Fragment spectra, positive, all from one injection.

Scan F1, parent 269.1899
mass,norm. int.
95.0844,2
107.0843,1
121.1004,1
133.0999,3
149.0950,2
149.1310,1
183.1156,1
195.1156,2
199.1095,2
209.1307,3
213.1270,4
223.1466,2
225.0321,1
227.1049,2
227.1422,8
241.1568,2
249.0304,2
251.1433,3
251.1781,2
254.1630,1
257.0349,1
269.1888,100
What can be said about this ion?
The ion is C19H25O+. Eluted at 10.1 min.
Annotated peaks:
269.1888 C19H25O+ precursor
251.1781 C19H23+ loss of H2O
241.1568 C17H21O+ loss of C2H4
227.1422 C16H19O+ loss of C3H6
223.1466 C17H19+ loss of C2H6O
213.1270 C15H17O+ loss of C4H8
209.1307 C16H17+ loss of C3H8O
195.1156 C15H15+ loss of C4H10O
183.1156 C14H15+ loss of C5H10O
149.1310 C11H17+
149.0950 C10H13O+
133.0999 C10H13+
121.1004 C9H13+
107.0843 C8H11+
95.0844 C7H11+

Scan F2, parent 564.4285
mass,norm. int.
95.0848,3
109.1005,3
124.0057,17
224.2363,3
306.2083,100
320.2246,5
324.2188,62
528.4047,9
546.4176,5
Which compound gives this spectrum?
Likely formula C30H61NO6S ([M+H]+, ion C30H62NO6S+). Class: Fatty Acyls. Eluted at 11.1 min.
Chance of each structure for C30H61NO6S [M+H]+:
CCCCCCCCCCCCCC(O)C(=O)NC(CS(=O)(=O)O)C(O)CCCCCCCCCCCC (13%)
not listed (87%)
Annotated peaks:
546.4176 C30H60NO5S+ loss of H2O
528.4047 C30H58NO4S+ loss of 2 H2O
324.2188 C15H34NO4S+
320.2246 C16H34NO3S+
306.2083 C15H32NO3S+
124.0057 C2H6NO3S+

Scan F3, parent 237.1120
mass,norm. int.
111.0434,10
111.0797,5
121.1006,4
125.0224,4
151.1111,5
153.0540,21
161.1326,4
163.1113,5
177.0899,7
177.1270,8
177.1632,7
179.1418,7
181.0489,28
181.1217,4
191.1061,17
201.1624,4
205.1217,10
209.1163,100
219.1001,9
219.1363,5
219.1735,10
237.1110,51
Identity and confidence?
The ion is C13H17O4+. Eluted at 8.1 min.
Annotated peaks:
237.1110 C13H17O4+ precursor
219.1001 C13H15O3+ loss of H2O
209.1163 C12H17O3+ loss of CO
191.1061 C12H15O2+ loss of CH2O2
181.0489 C9H9O4+ loss of C4H8
177.0899 C11H13O2+ loss of C2H4O2
163.1113 C11H15O+ loss of C2H2O3
153.0540 C8H9O3+ loss of C5H8O
151.1111 C10H15O+ loss of C3H2O3
111.0797 C7H11O+
111.0434 C6H7O2+

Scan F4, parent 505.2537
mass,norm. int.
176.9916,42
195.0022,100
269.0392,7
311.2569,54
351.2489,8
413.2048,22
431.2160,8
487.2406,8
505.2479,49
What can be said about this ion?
[M+Na]+ of LPG 16:1, C22H43O9P. Eluted at 10.0 min.
Annotated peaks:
505.2479 C22H43NaO9P+ precursor
487.2406 C22H41NaO8P+ loss of H2O
413.2048 C19H35NaO6P+ loss of C3H8O3
351.2489 C19H36NaO4+
311.2569 C19H35O3+
269.0392 C6H15NaO8P+
195.0022 C3H9NaO6P+
176.9916 C3H7NaO5P+

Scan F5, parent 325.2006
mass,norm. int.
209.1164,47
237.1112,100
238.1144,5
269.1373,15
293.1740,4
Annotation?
Ion formula probably C18H29O5+. Eluted at 9.1 min.
Annotated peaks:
269.1373 C14H21O5+ loss of C4H8
237.1112 C13H17O4+ loss of C5H12O
209.1164 C12H17O3+

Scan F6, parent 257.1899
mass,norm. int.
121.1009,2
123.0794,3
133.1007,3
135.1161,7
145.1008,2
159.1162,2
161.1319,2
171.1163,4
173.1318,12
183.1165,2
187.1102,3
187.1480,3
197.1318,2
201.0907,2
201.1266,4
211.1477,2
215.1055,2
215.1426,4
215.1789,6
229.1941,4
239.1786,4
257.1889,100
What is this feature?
The ion is C18H25O+. Eluted at 9.9 min.
Annotated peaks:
257.1889 C18H25O+ precursor
239.1786 C18H23+ loss of H2O
229.1941 C17H25+ loss of CO
215.1789 C16H23+ loss of C2H2O
215.1426 C15H19O+ loss of C3H6
211.1477 C16H19+ loss of C2H6O
201.1266 C14H17O+ loss of C4H8
197.1318 C15H17+ loss of C3H8O
187.1480 C14H19+ loss of C4H6O
187.1102 C13H15O+ loss of C5H10
183.1165 C14H15+ loss of C4H10O
173.1318 C13H17+ loss of C5H8O
171.1163 C13H15+ loss of C5H10O
161.1319 C12H17+ loss of C6H8O
159.1162 C12H15+ loss of C6H10O
145.1008 C11H13+
135.1161 C10H15+
133.1007 C10H13+
123.0794 C8H11O+
121.1009 C9H13+

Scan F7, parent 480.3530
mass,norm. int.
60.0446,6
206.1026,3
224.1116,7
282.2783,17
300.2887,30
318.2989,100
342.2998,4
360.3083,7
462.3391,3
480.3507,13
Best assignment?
The ion is C24H50NO8+. Eluted at 8.0 min.
Annotated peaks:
480.3507 C24H50NO8+ precursor
360.3083 C20H42NO4+
318.2989 C18H40NO3+
300.2887 C18H38NO2+
282.2783 C18H36NO+
224.1116 C8H18NO6+
60.0446 C2H6NO+

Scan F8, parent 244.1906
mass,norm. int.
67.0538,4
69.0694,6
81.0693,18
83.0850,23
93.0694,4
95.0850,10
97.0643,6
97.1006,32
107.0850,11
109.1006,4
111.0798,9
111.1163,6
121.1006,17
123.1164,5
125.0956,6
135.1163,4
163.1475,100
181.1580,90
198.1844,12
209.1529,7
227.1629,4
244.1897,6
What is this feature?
Level 3: related to the [M+H]+ ion of Brassylic acid, O=C(O)CCCCCCCCCCCC(=O)O, with +HN -O (-0.9840 Da). Likely C13H25NO3, observed as [M+H]+. Most simply O replaced by NH (such as acid to amide), position undetermined. Treat the relationship as a lead only. Eluted at 10.8 min.
Annotated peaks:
244.1897 C13H26NO3+ precursor
227.1629 C13H23O3+ loss of NH3
209.1529 C13H21O2+ loss of H2O + NH3
198.1844 C12H24NO+ loss of CH2O2
181.1580 C12H21O+ loss of CH5NO2
163.1475 C12H19+ loss of CH7NO3
135.1163 C10H15+
125.0956 C8H13O+
123.1164 C9H15+
121.1006 C9H13+
111.0798 C7H11O+
109.1006 C8H13+
107.0850 C8H11+
97.1006 C7H13+
97.0643 C6H9O+
95.0850 C7H11+
93.0694 C7H9+
83.0850 C6H11+
81.0693 C6H9+
69.0694 C5H9+
67.0538 C5H7+

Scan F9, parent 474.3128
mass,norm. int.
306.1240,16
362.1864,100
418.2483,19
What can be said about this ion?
Ion formula probably C28H45NO3P+. Eluted at 10.8 min.
Chance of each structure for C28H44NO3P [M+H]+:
CC(C)(C)c1ccc(OP(N)(=O)Oc2ccc(C(C)(C)C)cc2C(C)(C)C)c(C(C)(C)C)c1 (in silico) (18%)
not listed (82%)
Annotated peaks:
418.2483 C24H37NO3P+ loss of C4H8
362.1864 C20H29NO3P+
306.1240 C16H21NO3P+

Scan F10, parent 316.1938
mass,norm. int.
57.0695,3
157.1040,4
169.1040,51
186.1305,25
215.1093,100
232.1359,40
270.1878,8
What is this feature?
Likely formula C16H29NO3S ([M+H]+, ion C16H30NO3S+). Eluted at 8.8 min.
Annotated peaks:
270.1878 C15H28NOS+ loss of CH2O2
232.1359 C11H22NO2S+ loss of C5H8O
215.1093 C11H19O2S+
186.1305 C10H20NS+
169.1040 C10H17S+
157.1040 C9H17S+

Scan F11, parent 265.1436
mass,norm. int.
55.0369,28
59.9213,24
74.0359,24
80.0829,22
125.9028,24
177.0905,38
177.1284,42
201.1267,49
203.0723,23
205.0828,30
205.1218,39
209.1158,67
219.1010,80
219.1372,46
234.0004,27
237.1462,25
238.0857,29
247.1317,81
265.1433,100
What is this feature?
The ion is C15H21O4+. Eluted at 15.6 min.
Annotated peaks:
265.1433 C15H21O4+ precursor
247.1317 C15H19O3+ loss of H2O
219.1372 C14H19O2+ loss of CH2O2
219.1010 C13H15O3+ loss of C2H6O
209.1158 C12H17O3+ loss of C3H4O
205.1218 C13H17O2+ loss of C2H4O2
201.1267 C14H17O+ loss of CH2O2 + H2O
177.0905 C11H13O2+ loss of C4H8O2

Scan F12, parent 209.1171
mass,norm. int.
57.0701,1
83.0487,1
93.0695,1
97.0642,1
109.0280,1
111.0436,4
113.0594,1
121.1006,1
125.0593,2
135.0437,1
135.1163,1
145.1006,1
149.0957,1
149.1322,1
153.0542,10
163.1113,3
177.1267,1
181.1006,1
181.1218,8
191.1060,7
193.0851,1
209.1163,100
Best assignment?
The ion is C12H17O3+. Eluted at 8.1 min.
Annotated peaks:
209.1163 C12H17O3+ precursor
193.0851 C11H13O3+ loss of CH4
191.1060 C12H15O2+ loss of H2O
181.1218 C11H17O2+ loss of CO
163.1113 C11H15O+ loss of CH2O2
153.0542 C8H9O3+ loss of C4H8
149.0957 C10H13O+ loss of C2H4O2
145.1006 C11H13+ loss of CH2O2 + H2O
135.1163 C10H15+ loss of C2H2O3
135.0437 C8H7O2+ loss of C4H10O
125.0593 C7H9O2+ loss of C5H8O
121.1006 C9H13+ loss of C3H4O3
113.0594 C6H9O2+ loss of C6H8O
111.0436 C6H7O2+ loss of C6H10O
109.0280 C6H5O2+
97.0642 C6H9O+
93.0695 C7H9+
83.0487 C5H7O+
57.0701 C4H9+

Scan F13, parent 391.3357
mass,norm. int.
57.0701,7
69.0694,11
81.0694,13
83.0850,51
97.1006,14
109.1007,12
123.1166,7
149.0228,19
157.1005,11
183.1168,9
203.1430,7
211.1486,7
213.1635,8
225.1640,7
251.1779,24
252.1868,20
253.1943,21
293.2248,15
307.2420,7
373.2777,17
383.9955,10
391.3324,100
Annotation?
The ion is C29H43+. Eluted at 10.5 min.
Chance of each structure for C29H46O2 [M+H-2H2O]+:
CCC(C=CC(C)C1CC=C2C3=C(CCC21C)C1(C)CCC(O)CC1(O)CC3)C(C)C (10%)
not listed (90%)
Annotated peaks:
391.3324 C29H43+ precursor
293.2248 C22H29+ loss of C7H14
253.1943 C19H25+
252.1868 C19H24+•
251.1779 C19H23+
213.1635 C16H21+
183.1168 C14H15+
157.1005 C12H13+
123.1166 C9H15+
109.1007 C8H13+
97.1006 C7H13+
83.0850 C6H11+
81.0694 C6H9+
69.0694 C5H9+
57.0701 C4H9+

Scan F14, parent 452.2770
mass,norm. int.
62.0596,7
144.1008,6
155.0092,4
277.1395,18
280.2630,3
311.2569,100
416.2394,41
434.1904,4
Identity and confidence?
Level 3: LPE 16:1 | C21H42NO7P | [M+H]+. Eluted at 8.8 min.
Annotated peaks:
311.2569 C19H35O3+
144.1008 C7H14NO2+
62.0596 C2H8NO+

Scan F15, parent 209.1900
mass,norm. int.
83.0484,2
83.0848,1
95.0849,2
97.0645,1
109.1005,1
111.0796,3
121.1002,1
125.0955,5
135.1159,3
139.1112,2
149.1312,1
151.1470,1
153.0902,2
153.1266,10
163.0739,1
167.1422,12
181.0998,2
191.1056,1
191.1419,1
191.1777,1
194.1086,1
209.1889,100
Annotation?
The ion is C14H25O+. Class: Organooxygen compounds. Eluted at 9.5 min.
Annotated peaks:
209.1889 C14H25O+ precursor
191.1777 C14H23+ loss of H2O
167.1422 C11H19O+ loss of C3H6
153.1266 C10H17O+ loss of C4H8
151.1470 C11H19+ loss of C3H6O
149.1312 C11H17+ loss of C3H8O
139.1112 C9H15O+ loss of C5H10
135.1159 C10H15+ loss of C4H10O
125.0955 C8H13O+ loss of C6H12
121.1002 C9H13+ loss of C5H12O
111.0796 C7H11O+ loss of C7H14
109.1005 C8H13+
97.0645 C6H9O+
95.0849 C7H11+
83.0848 C6H11+
83.0484 C5H7O+

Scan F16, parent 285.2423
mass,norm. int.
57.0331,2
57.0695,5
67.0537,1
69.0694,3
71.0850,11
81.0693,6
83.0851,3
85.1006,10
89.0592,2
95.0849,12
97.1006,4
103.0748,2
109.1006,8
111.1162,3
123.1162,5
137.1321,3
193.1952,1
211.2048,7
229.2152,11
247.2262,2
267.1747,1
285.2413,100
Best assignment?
C17H34O4, seen as [M+H-H2O]+: MG 14:0. Eluted at 8.5 min.
Annotated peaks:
285.2413 C17H33O3+ precursor
229.2152 C14H29O2+ loss of C3H4O
211.2048 C14H27O+ loss of C3H6O2
137.1321 C10H17+
123.1162 C9H15+
111.1162 C8H15+
109.1006 C8H13+
103.0748 C5H11O2+
97.1006 C7H13+
95.0849 C7H11+
85.1006 C6H13+
83.0851 C6H11+
81.0693 C6H9+
71.0850 C5H11+
69.0694 C5H9+
67.0537 C5H7+
57.0695 C4H9+
57.0331 C3H5O+

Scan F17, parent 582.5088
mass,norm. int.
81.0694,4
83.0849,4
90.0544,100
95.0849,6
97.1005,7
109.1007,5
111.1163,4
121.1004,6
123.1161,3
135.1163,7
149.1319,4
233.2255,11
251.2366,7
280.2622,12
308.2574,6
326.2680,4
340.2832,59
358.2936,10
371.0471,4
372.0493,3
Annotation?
Likely formula C35H67NO5 ([M+H]+, ion C35H68NO5+). Eluted at 11.2 min.
Chance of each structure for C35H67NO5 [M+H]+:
COC(=O)CNC(=O)CC(CCCCCCCCCCCC(C)C)OC(=O)CCCCCCCCCCCC(C)C (in silico) (20%)
not listed (80%)
Annotated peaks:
358.2936 C20H40NO4+
340.2832 C20H38NO3+
308.2574 C19H34NO2+
280.2622 C18H34NO+
251.2366 C17H31O+
233.2255 C17H29+
135.1163 C10H15+
121.1004 C9H13+
109.1007 C8H13+
97.1005 C7H13+
95.0849 C7H11+
90.0544 C3H8NO2+

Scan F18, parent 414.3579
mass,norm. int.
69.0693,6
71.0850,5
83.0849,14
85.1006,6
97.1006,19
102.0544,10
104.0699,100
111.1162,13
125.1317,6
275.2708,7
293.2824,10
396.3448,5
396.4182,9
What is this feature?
The ion is C24H48NO4+. Eluted at 10.6 min.
Annotated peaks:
396.3448 C24H46NO3+ loss of H2O
293.2824 C20H37O+
125.1317 C9H17+
111.1162 C8H15+
104.0699 C4H10NO2+
102.0544 C4H8NO2+
97.1006 C7H13+
85.1006 C6H13+
83.0849 C6H11+
71.0850 C5H11+
69.0693 C5H9+

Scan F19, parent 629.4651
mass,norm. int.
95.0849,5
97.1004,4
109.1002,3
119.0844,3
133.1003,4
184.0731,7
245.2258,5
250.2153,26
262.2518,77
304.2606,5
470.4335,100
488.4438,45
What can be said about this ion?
The ion is C34H66N2O6P+. Eluted at 10.3 min.
Annotated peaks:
488.4438 C32H58NO2+
470.4335 C32H56NO+
262.2518 C18H32N+
250.2153 C16H28NO+
245.2258 C18H29+
184.0731 C5H15NO4P+
133.1003 C10H13+
95.0849 C7H11+

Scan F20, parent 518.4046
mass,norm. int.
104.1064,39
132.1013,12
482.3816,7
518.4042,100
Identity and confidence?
The ion is C28H56NO7+. Eluted at 9.7 min.
Annotated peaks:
518.4042 C28H56NO7+ precursor
482.3816 C28H52NO5+ loss of 2 H2O
132.1013 C6H14NO2+
104.1064 C5H14NO+

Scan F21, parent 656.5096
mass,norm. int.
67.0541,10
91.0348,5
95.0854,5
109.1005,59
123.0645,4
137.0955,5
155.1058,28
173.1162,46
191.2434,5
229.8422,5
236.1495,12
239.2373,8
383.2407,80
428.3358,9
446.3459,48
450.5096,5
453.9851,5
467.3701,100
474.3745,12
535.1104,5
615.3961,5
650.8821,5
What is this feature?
The ion is C37H70NO8+. Eluted at 11.7 min.
Annotated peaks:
467.3701 C28H51O5+
446.3459 C24H48NO6+
428.3358 C24H46NO5+
383.2407 C21H35O6+
173.1162 C9H17O3+
155.1058 C9H15O2+
137.0955 C9H13O+
123.0645 C4H11O4+
109.1005 C8H13+
95.0854 C7H11+
67.0541 C5H7+

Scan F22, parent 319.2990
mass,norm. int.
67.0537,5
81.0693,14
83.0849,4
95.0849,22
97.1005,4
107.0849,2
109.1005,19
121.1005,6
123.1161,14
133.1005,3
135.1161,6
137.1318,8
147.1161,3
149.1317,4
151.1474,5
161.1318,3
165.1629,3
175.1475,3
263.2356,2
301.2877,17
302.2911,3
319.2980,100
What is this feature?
The ion is C22H39O+. Eluted at 11.4 min.
Annotated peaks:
319.2980 C22H39O+ precursor
301.2877 C22H37+ loss of H2O
263.2356 C18H31O+ loss of C4H8
175.1475 C13H19+
165.1629 C12H21+
161.1318 C12H17+
151.1474 C11H19+
149.1317 C11H17+
147.1161 C11H15+
137.1318 C10H17+
135.1161 C10H15+
133.1005 C10H13+
123.1161 C9H15+
121.1005 C9H13+
109.1005 C8H13+
107.0849 C8H11+
97.1005 C7H13+
95.0849 C7H11+
83.0849 C6H11+
81.0693 C6H9+
67.0537 C5H7+

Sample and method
Source given for the study: environmental samples
MS platform: LTQ Orbitrap Elite
Preparation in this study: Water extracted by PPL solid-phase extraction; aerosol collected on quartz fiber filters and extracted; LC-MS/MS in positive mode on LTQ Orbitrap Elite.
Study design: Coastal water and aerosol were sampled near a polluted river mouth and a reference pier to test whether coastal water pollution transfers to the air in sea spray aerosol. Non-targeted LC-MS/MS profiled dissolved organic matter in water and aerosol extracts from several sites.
Extract: PPL solid-phase extraction
Setting: surf zone
Latitude and longitude as deposited: 32.58 N, 117.13 W
Material: seawater or river water
Method: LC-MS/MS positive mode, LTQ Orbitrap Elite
Site: Imperial Beach
Title: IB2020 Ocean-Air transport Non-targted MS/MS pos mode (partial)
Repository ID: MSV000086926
